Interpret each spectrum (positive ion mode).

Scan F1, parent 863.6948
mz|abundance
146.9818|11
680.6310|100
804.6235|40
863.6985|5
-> Ion C49H97N2NaO6P+, likely [M+Na]+ of C49H97N2O6P; structure open. Likely class: Sphingolipids. tR 63.8 min.
Annotated peaks: m/z 863.6985 C49H97N2NaO6P+ (precursor); m/z 804.6235 C46H88NNaO6P+ (C3H9N lost); m/z 146.9818 C2H5NaO4P+

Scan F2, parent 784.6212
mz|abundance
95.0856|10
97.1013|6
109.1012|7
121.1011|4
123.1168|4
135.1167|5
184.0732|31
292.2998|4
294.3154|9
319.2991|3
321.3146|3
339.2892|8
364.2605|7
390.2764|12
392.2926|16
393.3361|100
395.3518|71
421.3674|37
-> Ion formula C45H87NO7P+; adduct and structure open. tR 63.9 min.
Annotated peaks: m/z 421.3674 C27H49O3+; m/z 395.3518 C25H47O3+; m/z 393.3361 C25H45O3+; m/z 390.2764 C20H41NO4P+; m/z 364.2605 C18H39NO4P+; m/z 339.2892 C21H39O3+; m/z 294.3154 C20H40N+; m/z 292.2998 C20H38N+; m/z 184.0732 C5H15NO4P+; m/z 135.1167 C10H15+; m/z 123.1168 C9H15+; m/z 121.1011 C9H13+; m/z 109.1012 C8H13+; m/z 97.1013 C7H13+; m/z 95.0856 C7H11+

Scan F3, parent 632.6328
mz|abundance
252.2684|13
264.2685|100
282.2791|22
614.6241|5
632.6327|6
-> [M+H-H2O]+ of Cer 18:1;O2/24:0, C42H83NO3 (rule-based lipid annotation). tR 64.0 min.
Annotated peaks: m/z 632.6327 C42H82NO2+ (precursor); m/z 614.6241 C42H80NO+ (H2O lost); m/z 282.2791 C18H36NO+; m/z 264.2685 C18H34N+; m/z 252.2684 C17H34N+

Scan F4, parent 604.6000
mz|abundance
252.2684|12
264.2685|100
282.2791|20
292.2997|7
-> Cer 18:1;O2/22:0, C40H79NO3, [M+H-H2O]+; ceramide by its class-specific fragments. tR 64.2 min.
Annotated peaks: m/z 292.2997 C20H38N+; m/z 282.2791 C18H36NO+; m/z 264.2685 C18H34N+; m/z 252.2684 C17H34N+

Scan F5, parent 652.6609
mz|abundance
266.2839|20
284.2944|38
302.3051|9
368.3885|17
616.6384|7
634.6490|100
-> Ion C42H86NO3+, likely [M+H]+ of C42H85NO3; structure open. Likely class: Sphingolipids. tR 64.6 min.
Annotated peaks: m/z 634.6490 C42H84NO2+ (H2O lost); m/z 616.6384 C42H82NO+ (2 H2O lost); m/z 368.3885 C24H50NO+; m/z 302.3051 C18H40NO2+; m/z 284.2944 C18H38NO+; m/z 266.2839 C18H36N+

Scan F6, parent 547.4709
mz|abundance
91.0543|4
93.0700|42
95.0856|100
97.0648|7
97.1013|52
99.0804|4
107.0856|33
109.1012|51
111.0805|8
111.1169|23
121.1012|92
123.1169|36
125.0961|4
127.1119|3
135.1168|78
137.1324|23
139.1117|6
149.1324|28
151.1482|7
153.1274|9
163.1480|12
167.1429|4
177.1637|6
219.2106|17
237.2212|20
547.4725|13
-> Ion C35H63O4+, likely [M+H-H2O]+ of C35H64O5; structure open. Likely class: Glycerolipids. tR 65.1 min.
Annotated peaks: m/z 547.4725 C35H63O4+ (precursor); m/z 237.2212 C16H29O+; m/z 219.2106 C16H27+; m/z 177.1637 C13H21+; m/z 163.1480 C12H19+; m/z 153.1274 C10H17O+; m/z 151.1482 C11H19+; m/z 149.1324 C11H17+; m/z 139.1117 C9H15O+; m/z 137.1324 C10H17+; m/z 135.1168 C10H15+; m/z 125.0961 C8H13O+; m/z 123.1169 C9H15+; m/z 121.1012 C9H13+; m/z 111.1169 C8H15+; m/z 111.0805 C7H11O+; m/z 109.1012 C8H13+; m/z 107.0856 C8H11+; m/z 97.1013 C7H13+; m/z 97.0648 C6H9O+; m/z 95.0856 C7H11+; m/z 93.0700 C7H9+; m/z 91.0543 C7H7+

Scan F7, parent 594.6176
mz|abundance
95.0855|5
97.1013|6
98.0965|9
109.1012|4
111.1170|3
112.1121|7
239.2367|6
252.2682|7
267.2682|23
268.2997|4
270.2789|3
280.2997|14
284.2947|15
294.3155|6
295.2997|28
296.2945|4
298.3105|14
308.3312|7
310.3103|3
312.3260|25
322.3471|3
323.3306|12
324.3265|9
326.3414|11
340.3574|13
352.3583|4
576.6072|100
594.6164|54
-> Ion C39H80NO2+, likely [M+H]+ of C39H79NO2; structure open. tR 65.1 min.
Annotated peaks: m/z 594.6164 C39H80NO2+ (precursor); m/z 576.6072 C39H78NO+ (H2O lost); m/z 352.3583 C23H46NO+; m/z 340.3574 C22H46NO+; m/z 326.3414 C21H44NO+; m/z 324.3265 C21H42NO+; m/z 323.3306 C22H43O+; m/z 312.3260 C20H42NO+; m/z 308.3312 C21H42N+; m/z 298.3105 C19H40NO+; m/z 296.2945 C19H38NO+; m/z 295.2997 C20H39O+; m/z 294.3155 C20H40N+; m/z 284.2947 C18H38NO+; m/z 280.2997 C19H38N+; m/z 267.2682 C18H35O+; m/z 252.2682 C17H34N+; m/z 239.2367 C16H31O+; m/z 112.1121 C7H14N+; m/z 98.0965 C6H12N+; m/z 97.1013 C7H13+; m/z 95.0855 C7H11+

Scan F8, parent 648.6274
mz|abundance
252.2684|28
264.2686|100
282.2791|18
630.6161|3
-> Lipid: Cer 18:1;O2/24:1 (C42H81NO3, [M+H]+). tR 65.2 min.
Annotated peaks: m/z 282.2791 C18H36NO+; m/z 264.2686 C18H34N+; m/z 252.2684 C17H34N+

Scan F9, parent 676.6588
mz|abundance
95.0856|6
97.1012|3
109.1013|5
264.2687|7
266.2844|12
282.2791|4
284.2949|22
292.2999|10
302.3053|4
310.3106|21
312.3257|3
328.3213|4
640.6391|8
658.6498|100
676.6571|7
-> Ion C44H86NO3+, likely [M+H]+ of C44H85NO3; structure open. Likely class: Sphingolipids. tR 65.2 min.
Annotated peaks: m/z 676.6571 C44H86NO3+ (precursor); m/z 658.6498 C44H84NO2+ (H2O lost); m/z 640.6391 C44H82NO+ (2 H2O lost); m/z 310.3106 C20H40NO+; m/z 292.2999 C20H38N+; m/z 284.2949 C18H38NO+; m/z 282.2791 C18H36NO+; m/z 266.2844 C18H36N+; m/z 264.2687 C18H34N+; m/z 109.1013 C8H13+; m/z 95.0856 C7H11+

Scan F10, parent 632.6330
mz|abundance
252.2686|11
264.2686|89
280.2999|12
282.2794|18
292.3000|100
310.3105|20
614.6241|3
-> [M+H-H2O]+ of Cer 42:1;O2, C42H83NO3 (rule-based lipid annotation). tR 65.9 min.
Annotated peaks: m/z 310.3105 C20H40NO+; m/z 292.3000 C20H38N+; m/z 282.2794 C18H36NO+; m/z 280.2999 C19H38N+; m/z 264.2686 C18H34N+; m/z 252.2686 C17H34N+

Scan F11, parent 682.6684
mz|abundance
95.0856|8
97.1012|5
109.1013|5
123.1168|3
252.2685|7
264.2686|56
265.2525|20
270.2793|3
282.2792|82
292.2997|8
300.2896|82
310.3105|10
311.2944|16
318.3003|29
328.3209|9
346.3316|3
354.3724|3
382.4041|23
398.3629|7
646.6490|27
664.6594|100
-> Ion C43H88NO4+, likely [M+H]+ of C43H87NO4; structure open. Likely class: Sphingolipids. tR 65.9 min.
Annotated peaks: m/z 664.6594 C43H86NO3+ (H2O lost); m/z 646.6490 C43H84NO2+ (2 H2O lost); m/z 398.3629 C24H48NO3+; m/z 382.4041 C25H52NO+; m/z 328.3209 C20H42NO2+; m/z 318.3003 C18H40NO3+; m/z 311.2944 C20H39O2+; m/z 310.3105 C20H40NO+; m/z 300.2896 C18H38NO2+; m/z 292.2997 C20H38N+; m/z 282.2792 C18H36NO+; m/z 265.2525 C18H33O+; m/z 264.2686 C18H34N+; m/z 252.2685 C17H34N+; m/z 109.1013 C8H13+; m/z 97.1012 C7H13+; m/z 95.0856 C7H11+

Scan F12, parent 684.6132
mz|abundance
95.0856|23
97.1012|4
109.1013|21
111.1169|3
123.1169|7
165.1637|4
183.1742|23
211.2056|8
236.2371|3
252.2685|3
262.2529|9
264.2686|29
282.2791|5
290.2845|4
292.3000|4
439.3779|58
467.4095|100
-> Ion formula C41H82NO6+; adduct and structure open. Likely class: Glycerolipids. tR 66.3 min.
Annotated peaks: m/z 467.4095 C29H55O4+; m/z 439.3779 C27H51O4+; m/z 292.3000 C20H38N+; m/z 290.2845 C20H36N+; m/z 282.2791 C18H36NO+; m/z 264.2686 C18H34N+; m/z 262.2529 C18H32N+; m/z 211.2056 C14H27O+; m/z 183.1742 C12H23O+; m/z 123.1169 C9H15+; m/z 109.1013 C8H13+; m/z 97.1012 C7H13+; m/z 95.0856 C7H11+

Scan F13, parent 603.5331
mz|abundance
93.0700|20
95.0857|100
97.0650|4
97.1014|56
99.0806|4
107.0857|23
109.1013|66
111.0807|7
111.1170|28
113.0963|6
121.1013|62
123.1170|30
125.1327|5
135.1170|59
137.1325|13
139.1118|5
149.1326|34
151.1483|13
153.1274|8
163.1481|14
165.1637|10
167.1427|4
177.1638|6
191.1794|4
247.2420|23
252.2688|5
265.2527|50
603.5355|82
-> Ion formula C39H71O4+; adduct and structure open. Likely class: Glycerolipids. tR 66.9 min.
Annotated peaks: m/z 603.5355 C39H71O4+ (precursor); m/z 265.2527 C18H33O+; m/z 247.2420 C18H31+; m/z 177.1638 C13H21+; m/z 165.1637 C12H21+; m/z 163.1481 C12H19+; m/z 153.1274 C10H17O+; m/z 151.1483 C11H19+; m/z 149.1326 C11H17+; m/z 139.1118 C9H15O+; m/z 137.1325 C10H17+; m/z 135.1170 C10H15+; m/z 125.1327 C9H17+; m/z 123.1170 C9H15+; m/z 121.1013 C9H13+; m/z 113.0963 C7H13O+; m/z 111.1170 C8H15+; m/z 111.0807 C7H11O+; m/z 109.1013 C8H13+; m/z 107.0857 C8H11+; m/z 99.0806 C6H11O+; m/z 97.1014 C7H13+; m/z 97.0650 C6H9O+; m/z 95.0857 C7H11+; m/z 93.0700 C7H9+

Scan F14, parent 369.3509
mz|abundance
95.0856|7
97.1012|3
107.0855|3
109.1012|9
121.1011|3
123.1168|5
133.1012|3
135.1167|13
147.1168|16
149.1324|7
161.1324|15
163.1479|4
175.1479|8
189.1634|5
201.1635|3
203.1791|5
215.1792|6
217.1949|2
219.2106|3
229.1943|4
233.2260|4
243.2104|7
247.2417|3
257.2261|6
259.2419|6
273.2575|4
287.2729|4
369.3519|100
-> Ion formula C27H45+; adduct and structure open. Likely class: Steroids and steroid derivatives. tR 66.9 min.
Annotated peaks: m/z 369.3519 C27H45+ (precursor); m/z 287.2729 C21H35+ (C6H10 lost); m/z 273.2575 C20H33+ (C7H12 lost); m/z 259.2419 C19H31+; m/z 257.2261 C19H29+; m/z 247.2417 C18H31+; m/z 243.2104 C18H27+; m/z 233.2260 C17H29+; m/z 229.1943 C17H25+; m/z 219.2106 C16H27+; m/z 217.1949 C16H25+; m/z 215.1792 C16H23+; m/z 203.1791 C15H23+; m/z 201.1635 C15H21+; m/z 189.1634 C14H21+; m/z 175.1479 C13H19+; m/z 163.1479 C12H19+; m/z 161.1324 C12H17+; m/z 149.1324 C11H17+; m/z 147.1168 C11H15+; m/z 135.1167 C10H15+; m/z 133.1012 C10H13+; m/z 123.1168 C9H15+; m/z 121.1011 C9H13+; m/z 109.1012 C8H13+; m/z 107.0855 C8H11+; m/z 97.1012 C7H13+; m/z 95.0856 C7H11+

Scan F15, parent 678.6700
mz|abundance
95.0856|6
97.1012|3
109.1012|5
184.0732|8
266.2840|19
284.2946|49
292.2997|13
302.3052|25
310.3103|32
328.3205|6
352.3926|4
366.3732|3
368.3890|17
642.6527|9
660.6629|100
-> Ion C44H88NO3+, likely [M+H]+ of C44H87NO3; structure open. Likely class: Sphingolipids. tR 67.0 min.
Annotated peaks: m/z 660.6629 C44H86NO2+ (H2O lost); m/z 642.6527 C44H84NO+ (2 H2O lost); m/z 368.3890 C24H50NO+; m/z 328.3205 C20H42NO2+; m/z 310.3103 C20H40NO+; m/z 302.3052 C18H40NO2+; m/z 292.2997 C20H38N+; m/z 284.2946 C18H38NO+; m/z 266.2840 C18H36N+; m/z 109.1012 C8H13+; m/z 95.0856 C7H11+

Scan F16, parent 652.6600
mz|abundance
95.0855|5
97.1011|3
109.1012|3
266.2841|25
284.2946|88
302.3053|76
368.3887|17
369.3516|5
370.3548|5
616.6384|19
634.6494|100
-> Ion C42H86NO3+, likely [M+H]+ of C42H85NO3; structure open. Likely class: Sphingolipids. tR 67.0 min.
Annotated peaks: m/z 634.6494 C42H84NO2+ (H2O lost); m/z 616.6384 C42H82NO+ (2 H2O lost); m/z 368.3887 C24H50NO+; m/z 302.3053 C18H40NO2+; m/z 284.2946 C18H38NO+; m/z 266.2841 C18H36N+; m/z 95.0855 C7H11+

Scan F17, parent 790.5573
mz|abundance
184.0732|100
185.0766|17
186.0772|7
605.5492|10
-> Ion C42H81NO10P+, likely [M+H]+ of C42H80NO10P; structure open. Likely class: Glycerophospholipids. tR 67.4 min.
Annotated peaks: m/z 605.5492 C39H73O4+; m/z 184.0732 C5H15NO4P+

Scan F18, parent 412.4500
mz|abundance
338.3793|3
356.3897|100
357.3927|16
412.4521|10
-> Ion formula C27H58NO+; adduct and structure open. tR 68.2 min.
Annotated peaks: m/z 412.4521 C27H58NO+ (precursor); m/z 356.3897 C23H50NO+ (C4H8 lost)

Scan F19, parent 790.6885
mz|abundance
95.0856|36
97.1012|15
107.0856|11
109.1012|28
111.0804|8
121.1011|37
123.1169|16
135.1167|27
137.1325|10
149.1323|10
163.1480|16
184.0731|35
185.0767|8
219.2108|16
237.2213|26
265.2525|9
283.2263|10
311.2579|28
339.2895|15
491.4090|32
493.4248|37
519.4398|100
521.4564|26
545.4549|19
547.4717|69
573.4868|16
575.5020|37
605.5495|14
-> Lipid: TG 46:3 (C49H88O6, [M+NH4]+). Sum composition; the individual chains are not resolved. tR 68.4 min.
Annotated peaks: m/z 605.5495 C39H73O4+; m/z 575.5020 C37H67O4+; m/z 573.4868 C37H65O4+; m/z 547.4717 C35H63O4+; m/z 545.4549 C35H61O4+; m/z 521.4564 C33H61O4+; m/z 519.4398 C33H59O4+; m/z 493.4248 C31H57O4+; m/z 491.4090 C31H55O4+; m/z 339.2895 C21H39O3+; m/z 311.2579 C19H35O3+; m/z 283.2263 C17H31O3+; m/z 265.2525 C18H33O+; m/z 237.2213 C16H29O+; m/z 219.2108 C16H27+; m/z 163.1480 C12H19+; m/z 149.1323 C11H17+; m/z 137.1325 C10H17+; m/z 135.1167 C10H15+; m/z 123.1169 C9H15+; m/z 121.1011 C9H13+; m/z 111.0804 C7H11O+; m/z 109.1012 C8H13+; m/z 107.0856 C8H11+; m/z 97.1012 C7H13+; m/z 95.0856 C7H11+

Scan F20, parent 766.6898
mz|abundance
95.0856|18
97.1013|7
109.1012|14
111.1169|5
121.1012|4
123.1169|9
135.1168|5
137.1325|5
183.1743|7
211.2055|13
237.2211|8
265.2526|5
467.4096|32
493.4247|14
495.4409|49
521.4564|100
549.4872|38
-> Lipid: TG 44:1 (C47H88O6, [M+NH4]+). tR 68.8 min.
Annotated peaks: m/z 549.4872 C35H65O4+; m/z 521.4564 C33H61O4+; m/z 495.4409 C31H59O4+; m/z 493.4247 C31H57O4+; m/z 467.4096 C29H55O4+; m/z 265.2526 C18H33O+; m/z 237.2211 C16H29O+; m/z 211.2055 C14H27O+; m/z 183.1743 C12H23O+; m/z 137.1325 C10H17+; m/z 135.1168 C10H15+; m/z 123.1169 C9H15+; m/z 121.1012 C9H13+; m/z 111.1169 C8H15+; m/z 109.1012 C8H13+; m/z 97.1013 C7H13+; m/z 95.0856 C7H11+

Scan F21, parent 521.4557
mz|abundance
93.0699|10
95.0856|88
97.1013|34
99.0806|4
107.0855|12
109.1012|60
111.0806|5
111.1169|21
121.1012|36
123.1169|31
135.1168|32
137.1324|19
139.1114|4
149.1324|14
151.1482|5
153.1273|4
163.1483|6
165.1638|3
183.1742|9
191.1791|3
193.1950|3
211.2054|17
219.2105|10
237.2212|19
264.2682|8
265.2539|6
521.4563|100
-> Ion formula C33H61O4+; adduct and structure open. Likely class: Glycerolipids. tR 68.9 min.
Annotated peaks: m/z 521.4563 C33H61O4+ (precursor); m/z 265.2539 C18H33O+; m/z 237.2212 C16H29O+; m/z 219.2105 C16H27+; m/z 211.2054 C14H27O+; m/z 183.1742 C12H23O+; m/z 163.1483 C12H19+; m/z 153.1273 C10H17O+; m/z 151.1482 C11H19+; m/z 149.1324 C11H17+; m/z 139.1114 C9H15O+; m/z 137.1324 C10H17+; m/z 135.1168 C10H15+; m/z 123.1169 C9H15+; m/z 121.1012 C9H13+; m/z 111.1169 C8H15+; m/z 111.0806 C7H11O+; m/z 109.1012 C8H13+; m/z 107.0855 C8H11+; m/z 99.0806 C6H11O+; m/z 97.1013 C7H13+; m/z 95.0856 C7H11+; m/z 93.0699 C7H9+

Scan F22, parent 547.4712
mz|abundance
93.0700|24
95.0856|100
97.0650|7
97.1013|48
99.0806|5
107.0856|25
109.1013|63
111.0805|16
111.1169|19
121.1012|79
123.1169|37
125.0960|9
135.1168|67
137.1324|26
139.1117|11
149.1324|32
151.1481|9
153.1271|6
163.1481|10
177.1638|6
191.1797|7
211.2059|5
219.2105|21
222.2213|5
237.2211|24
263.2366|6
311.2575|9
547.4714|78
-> Ion C35H63O4+, likely [M+H-H2O]+ of C35H64O5; structure open. Likely class: Glycerolipids. tR 69.2 min.
Annotated peaks: m/z 547.4714 C35H63O4+ (precursor); m/z 311.2575 C19H35O3+; m/z 263.2366 C18H31O+; m/z 237.2211 C16H29O+; m/z 219.2105 C16H27+; m/z 211.2059 C14H27O+; m/z 191.1797 C14H23+; m/z 177.1638 C13H21+; m/z 163.1481 C12H19+; m/z 153.1271 C10H17O+; m/z 151.1481 C11H19+; m/z 149.1324 C11H17+; m/z 139.1117 C9H15O+; m/z 137.1324 C10H17+; m/z 135.1168 C10H15+; m/z 125.0960 C8H13O+; m/z 123.1169 C9H15+; m/z 121.1012 C9H13+; m/z 111.1169 C8H15+; m/z 111.0805 C7H11O+; m/z 109.1013 C8H13+; m/z 107.0856 C8H11+; m/z 99.0806 C6H11O+; m/z 97.1013 C7H13+; m/z 97.0650 C6H9O+; m/z 95.0856 C7H11+; m/z 93.0700 C7H9+

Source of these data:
Species: Homo sapiens
Acquired on: LTQ Orbitrap Velos
Method: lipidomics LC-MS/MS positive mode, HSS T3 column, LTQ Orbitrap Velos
Material: primary human airway epithelial cells
Time: 0 h
Treatment: mock infection
Data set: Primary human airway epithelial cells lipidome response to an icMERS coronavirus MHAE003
